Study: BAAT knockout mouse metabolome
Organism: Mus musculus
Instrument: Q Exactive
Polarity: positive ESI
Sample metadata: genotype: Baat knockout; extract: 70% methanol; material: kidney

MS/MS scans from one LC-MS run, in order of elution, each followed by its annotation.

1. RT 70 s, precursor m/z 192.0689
58.9952 53 C2H3S+
70.0651 23 C4H8N+
74.0057 4
76.0214 4
86.0057 8 C3H4NS+
86.9898 33 C3H3OS+
88.0393 41 C3H6NO2+
88.0756 32 C4H10NO+
100.0215 43 C4H6NS+ loss of C3H8O3
102.0372 61 C4H8NS+ loss of C3H6O3
103.0210 5 C4H7OS+ loss of C3H7NO2
105.0004 28 C3H5O2S+ loss of C4H9NO
113.0293 5
119.0492 21
123.9648 8
128.0528 74 C6H10NS+ loss of CH2O2 + H2O
129.0367 7 C6H9OS+ loss of CH5NO2
146.0270 100 C5H8NO2S+ loss of C2H6O
146.0626 15 C6H12NOS+ loss of CH2O2
168.9402 4
174.0583 60 C7H12NO2S+ loss of H2O
192.0676 19 precursor
Interpretation: Ion C7H14NO3S+, likely [M+H]+ of C7H13NO3S; structure open. Likely class: Carboxylic acids and derivatives.
Structure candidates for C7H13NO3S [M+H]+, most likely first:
  0.17 2-(2-hydroxypropyl)-1,3-thiazolidine-4-carboxylic acid, CC(O)CC1NC(C(=O)O)CS1
  0.04 CC(CO)C1NC(C(=O)O)CS1 (in silico)
  0.79 other

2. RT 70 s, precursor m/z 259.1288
58.0653 15 C3H8N+
70.0651 12 C4H8N+
82.0650 5 C5H8N+
84.0807 100 C5H10N+
85.0648 5 C5H9O+
86.0963 7 C5H12N+
110.0605 4
110.0964 16 C7H12N+
112.1118 14 C7H14N+
113.0345 7 C4H5N2O2+
126.0911 25 C7H12NO+
127.0499 8 C5H7N2O2+
128.0701 4
130.0860 12 C6H12NO2+
136.0760 13 C8H10NO+
156.1017 5 C8H14NO2+
173.1283 4 C8H17N2O2+ loss of C3H2O3
199.1076 8 C9H15N2O3+ loss of C2H4O2
215.1383 26 C10H19N2O3+ loss of CO2
225.8856 6
241.1177 6 C11H17N2O4+ loss of H2O
259.1274 9 precursor
Interpretation: Ion C11H19N2O5+, likely [M+H]+ of C11H18N2O5; structure open. Likely class: Carboxylic acids and derivatives.

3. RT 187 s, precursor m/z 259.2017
56.0497 2 C3H6N+
84.0807 100 C5H10N+
130.0862 40 C6H12NO2+
196.1693 13 C12H22NO+ loss of CH5NO2
259.2012 42 precursor
Interpretation: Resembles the [M+H]+ spectrum of Lys-C8:0 (CCCCCCCC(=O)NC(CCCCN)C(=O)O, m/z 273.2173); the precursor differs by -CH2. That gives C13H26N2O3 ([M+H]+). Reads as one CH2 fewer (demethylated form or lower homolog). The link is tentative.

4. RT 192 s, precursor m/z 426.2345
70.0651 100 C4H8N+
72.0808 5 C4H10N+
84.0807 7 C5H10N+
91.0621 4
102.0531 3
110.1379 4
127.0866 56 C6H11N2O+
155.0813 42 C7H11N2O2+
169.1338 7 C9H17N2O+
174.8695 3
252.1340 12 C12H18N3O3+
272.1595 9 C12H22N3O4+
323.2076 8 C16H27N4O3+
351.2009 7
426.2307 16 precursor
Interpretation: Ion C19H32N5O6+, likely [M+H]+ of C19H31N5O6; structure open. Likely class: Polypeptides.
Structure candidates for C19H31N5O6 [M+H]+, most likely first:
  0.17 CC(C)C(NC(=O)C1CCCN1C(=O)C1CCCN1C(=O)CN)C(=O)NCC(=O)O (in silico)
  0.07 CC(C)C(NC(=O)C1CCCN1C(=O)CNC(=O)C1CCCN1C(=O)CN)C(=O)O (in silico)
  0.76 other

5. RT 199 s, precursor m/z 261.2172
56.0496 3
84.0443 66 C4H6NO+
84.0807 18 C5H10N+
86.0600 3
86.0963 100 C5H12N+
130.0498 14 C5H8NO3+
130.0862 4 C6H12NO2+
132.1018 63 C6H14NO2+
142.0499 4
152.1066 2
169.0863 2
198.1123 12
244.1176 12
261.2170 10 precursor
Interpretation: Ion formula C13H29N2O3+; adduct and structure open. Likely class: Carboxylic acids and derivatives.

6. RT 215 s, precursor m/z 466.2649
69.0334 7 C4H5O+
70.0650 6
81.0698 9 C6H9+
85.0283 14 C4H5O2+
93.0699 8 C7H9+
95.0854 10 C7H11+
105.0699 6 C8H9+
107.0855 10 C8H11+
109.1011 6 C8H13+
119.0855 6 C9H11+
133.1010 9 C10H13+
135.0805 7 C9H11O+
151.1115 6 C10H15O+
173.1325 7 C13H17+
179.1066 7 C11H15O2+
191.1428 6 C13H19O+
193.1222 8 C12H17O2+
205.1587 6 C14H21O+
215.1425 6 C15H19O+
233.1533 19 C15H21O2+
251.1638 23 C15H23O3+
269.1743 100 C15H25O4+
Interpretation: Ion formula C21H40NO10+; adduct and structure open. Likely class: Prenol lipids.

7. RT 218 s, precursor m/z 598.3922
70.0651 100 C4H8N+
72.0807 5 C4H10N+
84.0807 43 C5H10N+
86.0963 30 C5H12N+
98.0595 4
110.0712 5 C5H8N3+
129.1021 57 C6H13N2O+
141.1023 29 C7H13N2O+
169.0970 21 C8H13N2O2+
183.1493 13 C10H19N2O+
210.1599 3
211.1445 3
241.0947 2
242.1857 5 C12H24N3O2+
282.1803 7 C14H24N3O3+
317.2180 9 C14H29N4O4+
346.2279 3
410.2743 11 C20H36N5O4+
491.3311 8
509.3425 23 C25H45N6O5+ loss of C3H7NO2
580.3705 3
598.3901 37 precursor
Interpretation: Ion C28H52N7O7+, likely [M+H]+ of C28H51N7O7; structure open. Likely class: Polypeptides.

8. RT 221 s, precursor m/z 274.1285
67.0545 12 C5H7+
69.0699 39 C5H9+
76.0392 28 C2H6NO2+
79.0543 11 C6H7+
81.0700 12 C6H9+
86.0963 23 C5H12N+
97.0647 56 C6H9O+
107.0854 89 C8H11+
109.1011 75 C8H13+
115.0754 11 C6H11O2+
125.0595 70 C7H9O2+
125.0962 21 C8H13O+
135.0801 24 C9H11O+
143.0702 45 C7H11O3+
143.1177 16
153.0909 68 C9H13O2+
155.1063 17 C9H15O2+
181.0856 100 C10H13O3+ loss of C2H7NO3
182.0815 11 C9H12NO3+ loss of C3H8O3
199.0965 22 C10H15O4+ loss of C2H5NO2
200.0912 17 C9H14NO4+ loss of C3H6O2
256.1174 70 C12H18NO5+ loss of H2O
Interpretation: Ion C12H20NO6+, likely [M+H]+ of C12H19NO6; structure open. Likely class: Carboxylic acids and derivatives.

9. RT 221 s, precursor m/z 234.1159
58.9952 5 C2H3S+
71.0490 89 C4H7O+
72.0807 2
76.0214 16 C2H6NS+
86.9900 4 C3H3OS+
87.0261 75 C4H7S+
88.0217 4
95.0855 6 C7H11+
104.0708 7 C4H10NO2+
105.0008 9 C3H5O2S+
113.0959 61 C7H13O+
122.0269 100 C3H8NO2S+
146.1170 3
172.2107 3
186.9733 2
216.1052 3
234.1157 5 precursor
Interpretation: Ion C10H20NO3S+, likely [M+H]+ of C10H19NO3S; structure open. Likely class: Carboxylic acids and derivatives.
Structure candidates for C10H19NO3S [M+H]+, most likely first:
  0.41 2-amino-3-(2-oxoheptan-4-ylsulfanyl)propanoic acid, CCCC(CC(C)=O)SCC(N)C(=O)O
  0.06 CCCC(=O)CC(C)SCC(N)C(=O)O (in silico)
  0.53 other

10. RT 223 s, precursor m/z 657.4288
56.0499 6 C3H6N+
70.0651 57 C4H8N+
72.0807 33 C4H10N+
84.0445 7 C4H6NO+
84.0807 100 C5H10N+
86.0963 27 C5H12N+
129.1020 63 C6H13N2O+
143.1183 9 C7H15N2O+
155.1179 5 C8H15N2O+
171.1127 12 C8H15N2O2+
183.1132 5 C9H15N2O2+
183.1491 5 C10H19N2O+
200.1399 10 C9H18N3O2+
210.1597 8 C11H20N3O+
256.1663 7
281.1968 8 C14H25N4O2+
299.2074 8 C14H27N4O3+
327.2046 5 C16H23N8+
370.2450 6 C17H32N5O4+
469.3127 13 C22H41N6O5+
582.3947 13 C28H52N7O6+ loss of C2H5NO2
657.4298 65 precursor
Interpretation: Ion C30H57N8O8+, likely [M+H]+ of C30H56N8O8; structure open. Likely class: Carboxylic acids and derivatives.

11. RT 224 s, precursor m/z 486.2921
69.0698 8 C5H9+
70.0651 91 C4H8N+
72.0808 45 C4H10N+
74.0599 22 C3H8NO+
84.0446 10 C4H6NO+
84.0805 15 C5H10N+
86.0963 100 C5H12N+
116.0704 24 C5H10NO2+
129.1020 19 C6H13N2O+
155.1179 8 C8H15N2O+
171.1127 13 C8H15N2O2+
254.1492 22 C12H20N3O3+
258.1433 7
272.1598 7 C12H22N3O4+
281.1524 7 C19H21O2+
300.1935 9
325.2230 18
327.2046 8
343.2345 12 C16H31N4O4+
353.2183 30 C17H29N4O4+
371.2274 14 C17H31N4O5+
412.3842 8
Interpretation: Ion C22H40N5O7+, likely [M+H]+ of C22H39N5O7; structure open.

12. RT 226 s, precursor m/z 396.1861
69.0337 6 C4H5O+
69.0699 20 C5H9+
70.0653 10
85.0283 18 C4H5O2+
97.0284 5 C5H5O2+
97.0646 28 C6H9O+
107.0854 45 C8H11+
109.1011 24 C8H13+
115.0753 10 C6H11O2+
120.0811 5
125.0596 62 C7H9O2+
125.0961 17 C8H13O+
135.0804 10 C9H11O+
137.0965 5 C9H13O+
143.0702 34 C7H11O3+
153.0908 50 C9H13O2+
155.1072 8 C9H15O2+
161.0805 11 C7H13O4+
173.1166 15 C9H17O3+
181.0857 100 C10H13O3+
199.0963 97 C10H15O4+
217.1068 93 C10H17O5+
Interpretation: Ion C16H30NO10+, likely [M+NH4]+ of C16H26O10; structure open.

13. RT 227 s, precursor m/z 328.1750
57.0336 2
60.0810 5 C3H10N+
70.0651 8 C4H8N+
72.0807 2
85.0283 100 C4H5O2+
86.0964 5 C5H12N+
93.0698 7 C7H9+
95.0855 3
111.0806 3
116.0705 4
121.0647 14 C8H9O+
167.0700 8 C9H11O3+
185.0806 9 C9H13O4+
213.1596 4
229.1543 3
269.1014 26 C13H17O6+ loss of C3H9N
328.1750 34 precursor
Interpretation: Ion formula C16H26NO6+; adduct and structure open. Likely class: Fatty Acyls.

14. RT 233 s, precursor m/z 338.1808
57.0337 20 C3H5O+
109.1011 16 C8H13+
127.1117 100 C8H15O+
Interpretation: Ion C14H28NO8+, likely [M+NH4]+ of C14H24O8; structure open.

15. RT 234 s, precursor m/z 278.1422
61.0107 15 C2H5S+
67.0543 11 C5H7+
70.9767 6
93.0698 15 C7H9+
95.0854 28 C7H11+
105.0698 15 C8H9+
109.1010 14 C8H13+
115.9634 7
117.0700 8 C9H9+
119.0855 67 C9H11+
125.8408 7
137.0962 76 C9H13O+
147.0801 17 C10H11O+
155.1067 11 C9H15O2+
165.0910 26 C10H13O2+
182.1722 7
183.1020 14 C10H15O3+ loss of C2H9NOS
201.1117 13 C10H17O4+ loss of C2H7NS
233.1340 8
261.0909 7
261.1156 100 C12H21O4S+ loss of NH3
278.1426 22 precursor
Interpretation: Ion C12H24NO4S+, likely [M+NH4]+ of C12H20O4S; structure open.

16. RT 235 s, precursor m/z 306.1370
55.0182 4
67.0545 9 C5H7+
69.0702 5 C5H9+
74.0063 4
81.0698 26 C6H9+
86.0965 4
92.0168 4 C2H6NOS+
93.0698 12 C7H9+
95.0854 51 C7H11+
99.0443 4
102.9850 4 C3H3O2S+
107.0857 4 C8H11+
109.1012 16 C8H13+
113.0601 5 C6H9O2+
120.9953 35 C3H5O3S+
123.1167 34 C9H15+
133.1014 5 C10H13+
138.0219 100 C3H8NO3S+
151.1118 27 C10H15O+
169.1219 20 C10H17O2+
183.0846 3
306.1370 4 precursor
Interpretation: Ion formula C13H24NO5S+; adduct and structure open.

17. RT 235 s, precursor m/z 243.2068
58.0653 98 C3H8N+
67.0543 3
69.0701 2
70.0651 22 C4H8N+
81.0699 5 C6H9+
84.0444 18 C4H6NO+
84.0808 13 C5H10N+
86.0963 18 C5H12N+
112.9894 2
123.1166 17 C9H15+
128.0705 50 C6H10NO2+
130.0854 2
132.1014 7 C6H14NO2+
140.1435 3
170.1177 18 C9H16NO2+ loss of C4H11N
197.1277 5
226.1803 3
243.2064 100 precursor
Interpretation: Ion formula probably C13H27N2O2+.
Structure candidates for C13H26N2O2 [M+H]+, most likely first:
  0.07 propan-2-yl N-(2,2,6,6-tetramethylpiperidin-4-yl)carbamate, CC(C)OC(=O)NC1CC(C)(C)NC(C)(C)C1
  0.03 CCCOC(=O)NC1CC(C)(C)NC(C)(C)C1 (in silico)
  0.90 other

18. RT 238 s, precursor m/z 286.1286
57.0337 54 C3H5O+
76.0392 45 C2H6NO2+
79.0543 12 C6H7+
81.0698 66 C6H9+
93.0698 53 C7H9+
95.0857 12 C7H11+
107.0857 19 C8H11+
109.0648 44 C7H9O+
111.0802 35 C7H11O+
119.0858 33 C9H11+
121.1012 48 C9H13+
127.0754 59 C7H11O2+
137.0596 75 C8H9O2+
139.1118 47 C9H15O+
147.0808 18 C10H11O+
149.0966 21 C10H13O+
165.0913 21 C10H13O2+
167.1066 100 C10H15O2+
193.0860 71 C11H13O3+ loss of C2H7NO3
196.1333 37 C11H18NO2+ loss of C2H2O4
224.1284 18 C12H18NO3+ loss of CH2O3
242.1383 54 C12H20NO4+ loss of CO2
Interpretation: Ion C13H20NO6+, likely [M+H]+ of C13H19NO6; structure open. Likely class: Carboxylic acids and derivatives.

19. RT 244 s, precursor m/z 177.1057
55.0545 7 C4H7+
55.9346 3
56.0497 7 C3H6N+
57.0701 10 C4H9+
58.9951 2
61.0108 13 C2H5S+
76.0214 5 C2H6NS+
82.0650 6 C5H8N+ loss of C2H9NOS
83.0728 12
86.0059 4 C3H4NS+ loss of C4H13NO
100.0756 81 C5H10NO+ loss of C2H7NS
103.0323 2
104.0163 5 C3H6NOS+ loss of C4H11N
114.0371 5 C5H8NS+ loss of C2H9NO
115.0449 3
128.9505 4
131.0398 4
144.0840 5
146.9613 4
149.0231 3
160.0790 100 C7H14NOS+ loss of NH3
177.1052 3 precursor
Interpretation: Ion formula probably C7H17N2OS+.

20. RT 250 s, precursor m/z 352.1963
57.0336 3
67.0543 9 C5H7+
81.0697 3
85.0283 5 C4H5O2+
109.1011 100 C8H13+
137.0961 11 C9H13O+
155.1065 35 C9H15O2+
173.1171 36 C9H17O3+
Interpretation: Ion C15H30NO8+, likely [M+NH4]+ of C15H26O8; structure open. Likely class: Fatty Acyls.

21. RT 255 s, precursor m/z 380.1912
55.0544 4 C4H7+
67.0542 12 C5H7+
69.0334 4
71.0491 5
81.0697 6 C6H9+
85.0283 11 C4H5O2+
93.0700 6 C7H9+
95.0490 5 C6H7O+
95.0855 38 C7H11+
99.0438 5
109.1011 75 C8H13+
113.0594 3
119.0852 5 C9H11+
120.0443 4
121.1012 6 C9H13+
137.0960 38 C9H13O+
147.0806 6
155.1065 25 C9H15O2+
165.0909 100 C10H13O2+
180.0872 3
183.1014 75 C10H15O3+
201.1119 42 C10H17O4+
Interpretation: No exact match. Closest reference: Deoxyloganic acid (Not validated), CC1CCC2C(C(=O)O)=COC(OC3OC(CO)C(O)C(O)C3O)C12 ([M+NH4]+ 378.1759), shifted by +2.0157 (+H2). That gives C16H26O9 ([M+NH4]+). Treat the relationship as a lead only.

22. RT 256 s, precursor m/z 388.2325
55.0544 5 C4H7+
57.0336 4
60.0809 16 C3H10N+
69.0698 4
81.0698 18 C6H9+
83.0853 6 C6H11+
85.0283 67 C4H5O2+
91.0687 4
95.0855 20 C7H11+
107.0855 5 C8H11+
109.1010 3
111.0805 5 C7H11O+
121.1014 3
123.1167 14 C9H15+
137.1325 48 C10H17+
144.1017 5 C7H14NO2+
147.1167 3
165.1275 8 C11H17O+
183.1378 7 C11H19O2+
201.1486 13 C11H21O3+
285.1697 7 C15H25O5+
344.2425 100 C18H34NO5+ loss of CO2
Interpretation: Ion formula C19H34NO7+; adduct and structure open. Likely class: Fatty Acyls.

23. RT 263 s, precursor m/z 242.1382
55.0543 13 C4H7+
57.0337 70 C3H5O+
69.0698 39 C5H9+
76.0392 38 C2H6NO2+
81.0698 24 C6H9+
93.0698 65 C7H9+
95.0854 14 C7H11+
97.1011 38 C7H13+
107.0854 22 C8H11+
111.0803 38 C7H11O+
111.1168 18 C8H15+
121.1011 67 C9H13+
139.1116 100 C9H15O+
149.0962 30 C10H13O+ loss of C2H7NO3
157.1222 45 C9H17O2+ loss of C3H3NO2
167.1065 81 C10H15O2+ loss of C2H5NO2
168.1383 12 C10H18NO+ loss of C2H2O3
196.1331 50 C11H18NO2+ loss of CH2O2
203.1275 30 C10H19O4+ loss of C2HN
214.1439 16 C11H20NO3+ loss of CO
224.1275 15 C12H18NO3+ loss of H2O
242.1382 77 precursor
Interpretation: Ion formula C12H20NO4+; adduct and structure open. Likely class: Carboxylic acids and derivatives.

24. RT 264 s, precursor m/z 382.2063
55.0544 6 C4H7+
69.0334 4
69.0699 19 C5H9+
81.0699 5 C6H9+
83.0491 2
85.0283 10 C4H5O2+
93.0698 2
95.0852 3
97.0283 3
97.0645 3
97.1011 30 C7H13+
111.1167 13 C8H15+
115.1119 3
121.1013 5 C9H13+
139.1117 40 C9H15O+
145.0493 2
157.1223 47 C9H17O2+
180.0870 3
185.1170 4 C10H17O3+
203.1277 100 C10H19O4+
Interpretation: Ion C16H32NO9+, likely [M+NH4]+ of C16H28O9; structure open.

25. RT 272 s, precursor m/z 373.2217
55.0544 3
57.0337 18
69.0698 3
79.0541 5 C6H7+
85.0282 9 C4H5O2+
85.0647 4 C5H9O+
86.0962 4
91.0540 4 C7H7+
93.0698 32 C7H9+
95.0855 5 C7H11+
97.0283 3 C5H5O2+
105.0699 14 C8H9+
109.1011 5 C8H13+
119.0854 22 C9H11+
121.1011 100 C9H13+
123.0806 3 C8H11O+
133.1011 10 C10H13+
135.1163 4 C10H15+
151.1480 4 C11H19+
175.1480 28 C13H19+
193.1585 28 C13H21O+
200.1387 4
Interpretation: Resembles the [M+H]+ spectrum of Linarionoside B (CC1=C(CCC(C)OC2OC(CO)C(O)C(O)C2O)C(C)(C)CC(O)C1, m/z 375.2377); the precursor differs by -H2. Formula C19H32O7, [M+H]+. The link is tentative.
